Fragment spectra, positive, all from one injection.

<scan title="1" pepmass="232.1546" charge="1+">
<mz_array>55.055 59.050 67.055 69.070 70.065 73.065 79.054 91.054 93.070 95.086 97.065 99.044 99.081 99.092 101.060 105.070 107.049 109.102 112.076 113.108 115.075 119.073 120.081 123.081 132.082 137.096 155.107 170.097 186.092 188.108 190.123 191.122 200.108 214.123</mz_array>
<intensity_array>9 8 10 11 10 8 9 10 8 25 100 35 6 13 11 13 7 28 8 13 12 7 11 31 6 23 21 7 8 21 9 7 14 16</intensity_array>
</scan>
C11H22NO4+; most likely C11H18O4 as [M+NH4]+. No structure assigned. RT = 209 s.
Peak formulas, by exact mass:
- 55.055 C4H7+
- 59.050 C3H7O+
- 67.055 C5H7+
- 69.070 C5H9+
- 73.065 C4H9O+
- 79.054 C6H7+
- 91.054 C7H7+
- 93.070 C7H9+
- 95.086 C7H11+
- 97.065 C6H9O+
- 99.044 C5H7O2+
- 99.081 C6H11O+
- 101.060 C5H9O2+
- 105.070 C8H9+
- 107.049 C7H7O+
- 109.102 C8H13+
- 115.075 C6H11O2+
- 123.081 C8H11O+
- 137.096 C9H13O+
- 155.107 C9H15O2+

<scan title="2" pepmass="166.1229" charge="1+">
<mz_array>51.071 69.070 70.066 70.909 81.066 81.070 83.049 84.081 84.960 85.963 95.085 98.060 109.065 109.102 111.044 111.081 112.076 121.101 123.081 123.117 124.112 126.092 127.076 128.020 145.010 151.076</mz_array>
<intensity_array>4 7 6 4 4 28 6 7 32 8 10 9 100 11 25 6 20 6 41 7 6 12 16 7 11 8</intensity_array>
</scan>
Composition C10H16NO+; not identified further. RT = 209 s.
Peak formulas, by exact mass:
- 69.070 C5H9+
- 70.066 C4H8N+
- 81.070 C6H9+
- 83.049 C5H7O+
- 84.081 C5H10N+
- 95.085 C7H11+
- 98.060 C5H8NO+
- 109.065 C7H9O+
- 109.102 C8H13+
- 111.081 C7H11O+
- 112.076 C6H10NO+
- 121.101 C9H13+
- 123.081 C8H11O+
- 123.117 C9H15+
- 124.112 C8H14N+
- 126.092 C7H12NO+

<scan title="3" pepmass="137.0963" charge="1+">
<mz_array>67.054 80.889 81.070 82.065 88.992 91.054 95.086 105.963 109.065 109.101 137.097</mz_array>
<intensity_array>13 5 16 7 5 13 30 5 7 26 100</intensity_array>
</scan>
Composition C9H13O+; not identified further. RT = 210 s.
Peak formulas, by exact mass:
- 67.054 C5H7+
- 81.070 C6H9+
- 91.054 C7H7+
- 95.086 C7H11+
- 109.065 C7H9O+
- 109.101 C8H13+
- 137.097 precursor
Candidates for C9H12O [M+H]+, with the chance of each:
- 4-Ethyl-2-methylphenol, CCc1ccc(O)c(C)c1: 0.05
- 2-Ethyl-6-methylphenol, CCc1cccc(C)c1O: 0.04
- Cc1ccc(C(C)O)cc1: 0.04
- 2-Ethyl-4-methylphenol, CCc1cc(C)ccc1O: 0.03
- not listed: 0.84

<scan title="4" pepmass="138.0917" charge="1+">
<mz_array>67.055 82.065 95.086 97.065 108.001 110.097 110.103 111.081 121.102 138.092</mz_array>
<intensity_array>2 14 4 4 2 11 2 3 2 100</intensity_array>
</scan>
Composition C8H12NO+; not identified further. RT = 211 s.
Peak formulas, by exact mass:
- 67.055 C5H7+
- 82.065 C5H8N+
- 95.086 C7H11+
- 97.065 C6H9O+
- 110.097 C7H12N+
- 111.081 C7H11O+
- 138.092 precursor

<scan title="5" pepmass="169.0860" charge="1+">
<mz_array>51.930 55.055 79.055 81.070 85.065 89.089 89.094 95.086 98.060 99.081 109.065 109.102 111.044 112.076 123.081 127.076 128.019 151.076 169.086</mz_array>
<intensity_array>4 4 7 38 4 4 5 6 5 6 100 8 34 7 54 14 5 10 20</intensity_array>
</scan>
Composition C9H13O3+; not identified further. RT = 213 s.
Peak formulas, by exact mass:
- 55.055 C4H7+
- 79.055 C6H7+
- 81.070 C6H9+
- 85.065 C5H9O+
- 95.086 C7H11+
- 99.081 C6H11O+
- 109.065 C7H9O+
- 111.044 C6H7O2+
- 123.081 C8H11O+
- 127.076 C7H11O2+
- 151.076 C9H11O2+
- 169.086 precursor

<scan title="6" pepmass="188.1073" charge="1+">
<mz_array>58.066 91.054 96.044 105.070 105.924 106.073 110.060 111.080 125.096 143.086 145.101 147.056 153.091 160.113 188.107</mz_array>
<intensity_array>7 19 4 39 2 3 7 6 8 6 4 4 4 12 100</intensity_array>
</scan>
Composition C12H14NO+; not identified further. RT = 213 s.
Peak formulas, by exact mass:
- 58.066 C3H8N+
- 91.054 C7H7+
- 96.044 C5H6NO+
- 105.070 C8H9+
- 110.060 C6H8NO+
- 111.080 C7H11O+
- 143.086 C11H11+
- 145.101 C11H13+
- 160.113 C11H14N+
- 188.107 precursor

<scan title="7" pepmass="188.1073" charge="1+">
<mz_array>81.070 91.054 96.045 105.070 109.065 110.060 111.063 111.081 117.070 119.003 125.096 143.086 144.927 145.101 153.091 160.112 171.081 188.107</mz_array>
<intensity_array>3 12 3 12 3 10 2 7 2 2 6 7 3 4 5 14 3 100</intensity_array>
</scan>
Composition C12H14NO+; not identified further. RT = 214 s.
Peak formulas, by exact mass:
- 81.070 C6H9+
- 91.054 C7H7+
- 96.045 C5H6NO+
- 105.070 C8H9+
- 109.065 C7H9O+
- 110.060 C6H8NO+
- 111.081 C7H11O+
- 117.070 C9H9+
- 143.086 C11H11+
- 145.101 C11H13+
- 160.112 C11H14N+
- 171.081 C12H11O+
- 188.107 precursor

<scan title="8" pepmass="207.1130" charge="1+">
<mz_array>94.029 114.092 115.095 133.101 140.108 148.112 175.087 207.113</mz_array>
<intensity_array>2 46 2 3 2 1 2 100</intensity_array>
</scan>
Composition C11H15N2O2+; not identified further. RT = 214 s.
Peak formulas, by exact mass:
- 94.029 C5H4NO+
- 114.092 C6H12NO+
- 133.101 C10H13+
- 175.087 C10H11N2O+
- 207.113 precursor
Candidates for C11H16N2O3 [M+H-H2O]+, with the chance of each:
- COC1CC(CO)N(C(=O)c2ccc[nH]2)C1: 0.21
- not listed: 0.79

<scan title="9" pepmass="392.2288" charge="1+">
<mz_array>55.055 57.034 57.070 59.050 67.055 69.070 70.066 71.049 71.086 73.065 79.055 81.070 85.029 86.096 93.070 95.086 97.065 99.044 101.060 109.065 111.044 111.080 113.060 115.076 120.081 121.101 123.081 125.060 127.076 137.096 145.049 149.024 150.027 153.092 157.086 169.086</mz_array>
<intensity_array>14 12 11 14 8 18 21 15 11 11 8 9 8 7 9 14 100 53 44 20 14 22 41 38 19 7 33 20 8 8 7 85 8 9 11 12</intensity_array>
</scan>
Composition C18H34NO8+; not identified further. RT = 214 s.
Peak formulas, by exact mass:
- 55.055 C4H7+
- 57.034 C3H5O+
- 57.070 C4H9+
- 59.050 C3H7O+
- 67.055 C5H7+
- 69.070 C5H9+
- 71.049 C4H7O+
- 71.086 C5H11+
- 73.065 C4H9O+
- 79.055 C6H7+
- 81.070 C6H9+
- 85.029 C4H5O2+
- 93.070 C7H9+
- 95.086 C7H11+
- 97.065 C6H9O+
- 99.044 C5H7O2+
- 101.060 C5H9O2+
- 109.065 C7H9O+
- 111.044 C6H7O2+
- 111.080 C7H11O+
- 113.060 C6H9O2+
- 115.076 C6H11O2+
- 121.101 C9H13+
- 123.081 C8H11O+
- 125.060 C7H9O2+
- 127.076 C7H11O2+
- 137.096 C9H13O+
- 145.049 C6H9O4+
- 149.024 C8H5O3+
- 153.092 C9H13O2+
- 157.086 C8H13O3+
- 169.086 C9H13O3+

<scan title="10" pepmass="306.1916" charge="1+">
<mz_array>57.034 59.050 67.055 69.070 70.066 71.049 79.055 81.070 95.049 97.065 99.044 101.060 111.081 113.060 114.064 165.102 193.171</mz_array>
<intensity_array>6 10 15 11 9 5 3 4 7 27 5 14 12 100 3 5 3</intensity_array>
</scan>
C14H28NO6+; most likely C14H24O6 as [M+NH4]+. No structure assigned. RT = 215 s.
Peak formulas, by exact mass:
- 57.034 C3H5O+
- 59.050 C3H7O+
- 67.055 C5H7+
- 69.070 C5H9+
- 71.049 C4H7O+
- 95.049 C6H7O+
- 97.065 C6H9O+
- 99.044 C5H7O2+
- 101.060 C5H9O2+
- 111.081 C7H11O+
- 113.060 C6H9O2+

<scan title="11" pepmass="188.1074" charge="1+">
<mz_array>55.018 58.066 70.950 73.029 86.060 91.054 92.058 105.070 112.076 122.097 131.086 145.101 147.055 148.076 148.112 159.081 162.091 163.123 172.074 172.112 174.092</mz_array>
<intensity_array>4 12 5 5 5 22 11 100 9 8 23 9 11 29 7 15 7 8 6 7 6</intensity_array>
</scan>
Composition C12H14NO+; not identified further. RT = 216 s.
Peak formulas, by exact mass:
- 55.018 C3H3O+
- 58.066 C3H8N+
- 86.060 C4H8NO+
- 91.054 C7H7+
- 105.070 C8H9+
- 112.076 C6H10NO+
- 122.097 C8H12N+
- 131.086 C10H11+
- 145.101 C11H13+
- 148.076 C9H10NO+
- 159.081 C11H11O+
- 162.091 C10H12NO+
- 174.092 C11H12NO+
Candidates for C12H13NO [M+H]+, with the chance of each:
- C#CCC(=O)NCCc1ccccc1 (in silico): 0.15
- not listed: 0.85

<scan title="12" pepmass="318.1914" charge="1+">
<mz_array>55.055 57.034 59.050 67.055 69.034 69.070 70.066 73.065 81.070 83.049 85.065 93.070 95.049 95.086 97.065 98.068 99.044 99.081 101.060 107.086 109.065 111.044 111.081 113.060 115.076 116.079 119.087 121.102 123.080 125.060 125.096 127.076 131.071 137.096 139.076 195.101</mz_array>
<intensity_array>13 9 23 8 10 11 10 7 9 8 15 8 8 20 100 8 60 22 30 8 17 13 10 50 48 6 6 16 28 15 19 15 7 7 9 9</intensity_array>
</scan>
C15H28NO6+; most likely C15H24O6 as [M+NH4]+. No structure assigned. RT = 217 s.
Peak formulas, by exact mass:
- 55.055 C4H7+
- 57.034 C3H5O+
- 59.050 C3H7O+
- 67.055 C5H7+
- 69.034 C4H5O+
- 69.070 C5H9+
- 73.065 C4H9O+
- 81.070 C6H9+
- 83.049 C5H7O+
- 85.065 C5H9O+
- 93.070 C7H9+
- 95.049 C6H7O+
- 95.086 C7H11+
- 97.065 C6H9O+
- 99.044 C5H7O2+
- 99.081 C6H11O+
- 101.060 C5H9O2+
- 107.086 C8H11+
- 109.065 C7H9O+
- 111.044 C6H7O2+
- 111.081 C7H11O+
- 113.060 C6H9O2+
- 115.076 C6H11O2+
- 121.102 C9H13+
- 123.080 C8H11O+
- 125.060 C7H9O2+
- 125.096 C8H13O+
- 127.076 C7H11O2+
- 131.071 C6H11O3+
- 137.096 C9H13O+
- 139.076 C8H11O2+

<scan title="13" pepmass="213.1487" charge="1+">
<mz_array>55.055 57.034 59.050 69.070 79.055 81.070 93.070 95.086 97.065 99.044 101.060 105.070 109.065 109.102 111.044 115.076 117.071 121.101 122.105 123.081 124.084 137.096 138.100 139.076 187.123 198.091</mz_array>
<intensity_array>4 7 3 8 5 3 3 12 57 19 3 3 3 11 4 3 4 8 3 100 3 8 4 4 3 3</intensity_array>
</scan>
Composition C12H21O3+; not identified further. RT = 217 s.
Peak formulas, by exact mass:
- 55.055 C4H7+
- 57.034 C3H5O+
- 69.070 C5H9+
- 79.055 C6H7+
- 95.086 C7H11+
- 97.065 C6H9O+
- 99.044 C5H7O2+
- 109.102 C8H13+
- 117.071 C9H9+
- 121.101 C9H13+
- 123.081 C8H11O+
- 137.096 C9H13O+

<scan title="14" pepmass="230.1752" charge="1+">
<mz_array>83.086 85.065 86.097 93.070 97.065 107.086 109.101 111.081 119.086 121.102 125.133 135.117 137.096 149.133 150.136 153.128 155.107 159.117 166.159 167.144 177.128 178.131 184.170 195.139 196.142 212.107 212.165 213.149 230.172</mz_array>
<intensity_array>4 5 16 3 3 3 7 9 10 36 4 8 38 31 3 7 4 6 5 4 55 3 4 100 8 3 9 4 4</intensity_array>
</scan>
C12H24NO3+; most likely C12H20O3 as [M+NH4]+. No structure assigned. Likely class: Lactones. RT = 218 s.
Peak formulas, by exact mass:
- 83.086 C6H11+
- 85.065 C5H9O+
- 109.101 C8H13+
- 111.081 C7H11O+
- 119.086 C9H11+
- 121.102 C9H13+
- 135.117 C10H15+
- 137.096 C9H13O+
- 149.133 C11H17+
- 153.128 C10H17O+
- 159.117 C12H15+
- 166.159 C11H20N+
- 167.144 C11H19O+
- 177.128 C12H17O+
- 195.139 C12H19O2+
- 212.165 C12H22NO2+

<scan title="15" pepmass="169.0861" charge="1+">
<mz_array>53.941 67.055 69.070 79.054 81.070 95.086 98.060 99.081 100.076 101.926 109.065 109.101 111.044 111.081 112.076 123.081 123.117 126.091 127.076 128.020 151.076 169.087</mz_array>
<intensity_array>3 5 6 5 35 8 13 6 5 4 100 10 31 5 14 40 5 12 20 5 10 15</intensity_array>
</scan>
Composition C9H13O3+; not identified further. RT = 218 s.
Peak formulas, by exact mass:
- 67.055 C5H7+
- 69.070 C5H9+
- 79.054 C6H7+
- 81.070 C6H9+
- 95.086 C7H11+
- 99.081 C6H11O+
- 109.065 C7H9O+
- 111.044 C6H7O2+
- 111.081 C7H11O+
- 123.081 C8H11O+
- 127.076 C7H11O2+
- 151.076 C9H11O2+
- 169.087 precursor

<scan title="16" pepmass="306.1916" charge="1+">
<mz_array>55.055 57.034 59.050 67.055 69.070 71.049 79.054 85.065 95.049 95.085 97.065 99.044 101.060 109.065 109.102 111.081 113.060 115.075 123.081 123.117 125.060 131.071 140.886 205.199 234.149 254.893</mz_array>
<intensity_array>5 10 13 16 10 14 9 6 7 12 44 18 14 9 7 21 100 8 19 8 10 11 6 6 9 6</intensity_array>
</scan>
C14H28NO6+; most likely C14H24O6 as [M+NH4]+. No structure assigned. RT = 220 s.
Peak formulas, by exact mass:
- 55.055 C4H7+
- 57.034 C3H5O+
- 59.050 C3H7O+
- 67.055 C5H7+
- 69.070 C5H9+
- 71.049 C4H7O+
- 79.054 C6H7+
- 85.065 C5H9O+
- 95.049 C6H7O+
- 95.085 C7H11+
- 97.065 C6H9O+
- 99.044 C5H7O2+
- 101.060 C5H9O2+
- 109.065 C7H9O+
- 109.102 C8H13+
- 111.081 C7H11O+
- 113.060 C6H9O2+
- 115.075 C6H11O2+
- 123.081 C8H11O+
- 123.117 C9H15+
- 125.060 C7H9O2+
- 131.071 C6H11O3+
- 234.149 C14H20NO2+

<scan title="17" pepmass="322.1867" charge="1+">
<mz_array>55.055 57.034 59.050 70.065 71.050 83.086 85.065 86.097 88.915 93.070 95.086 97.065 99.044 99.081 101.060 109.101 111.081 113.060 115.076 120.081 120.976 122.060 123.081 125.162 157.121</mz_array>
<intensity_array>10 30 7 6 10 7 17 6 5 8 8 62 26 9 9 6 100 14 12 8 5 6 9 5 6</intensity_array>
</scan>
C14H28NO7+; most likely C14H24O7 as [M+NH4]+. No structure assigned. RT = 221 s.
Peak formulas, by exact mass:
- 55.055 C4H7+
- 57.034 C3H5O+
- 59.050 C3H7O+
- 71.050 C4H7O+
- 83.086 C6H11+
- 85.065 C5H9O+
- 93.070 C7H9+
- 95.086 C7H11+
- 97.065 C6H9O+
- 99.044 C5H7O2+
- 99.081 C6H11O+
- 101.060 C5H9O2+
- 109.101 C8H13+
- 111.081 C7H11O+
- 113.060 C6H9O2+
- 115.076 C6H11O2+
- 120.976 C2HO6+
- 123.081 C8H11O+

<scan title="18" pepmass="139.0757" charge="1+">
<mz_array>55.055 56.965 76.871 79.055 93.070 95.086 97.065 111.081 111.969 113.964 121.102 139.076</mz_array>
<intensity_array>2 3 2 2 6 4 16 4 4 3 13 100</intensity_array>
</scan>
Composition C8H11O2+; not identified further. RT = 221 s.
Peak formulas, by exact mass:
- 55.055 C4H7+
- 79.055 C6H7+
- 93.070 C7H9+
- 95.086 C7H11+
- 97.065 C6H9O+
- 111.081 C7H11O+
- 139.076 precursor
Candidates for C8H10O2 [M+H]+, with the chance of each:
- 2-Acetyl-3,5-dimethylfuran, CC(=O)c1oc(C)cc1C: 0.09
- 3-Acetyl-2,5-dimethylfuran, CC(=O)c1cc(C)oc1C: 0.07
- 1-(4,5-dimethylfuran-2-yl)ethanone, CC(=O)c1cc(C)c(C)o1: 0.04
- [(E)-hex-2-en-4-ynyl] acetate, CC#CC=CCOC(C)=O: 0.03
- not listed: 0.77

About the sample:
Source: Homo sapiens
Mass spectrometer: Q Exactive
Preparation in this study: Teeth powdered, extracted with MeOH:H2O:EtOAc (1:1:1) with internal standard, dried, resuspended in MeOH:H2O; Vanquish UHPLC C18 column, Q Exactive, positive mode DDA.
Sample metadata: treatment: hydrogen peroxide bleaching; material: tooth crown (enamel and dentin); method: C18 LC-MS/MS positive mode DDA, Q Exactive
Title: phase 3 300 human teeth samples
MassIVE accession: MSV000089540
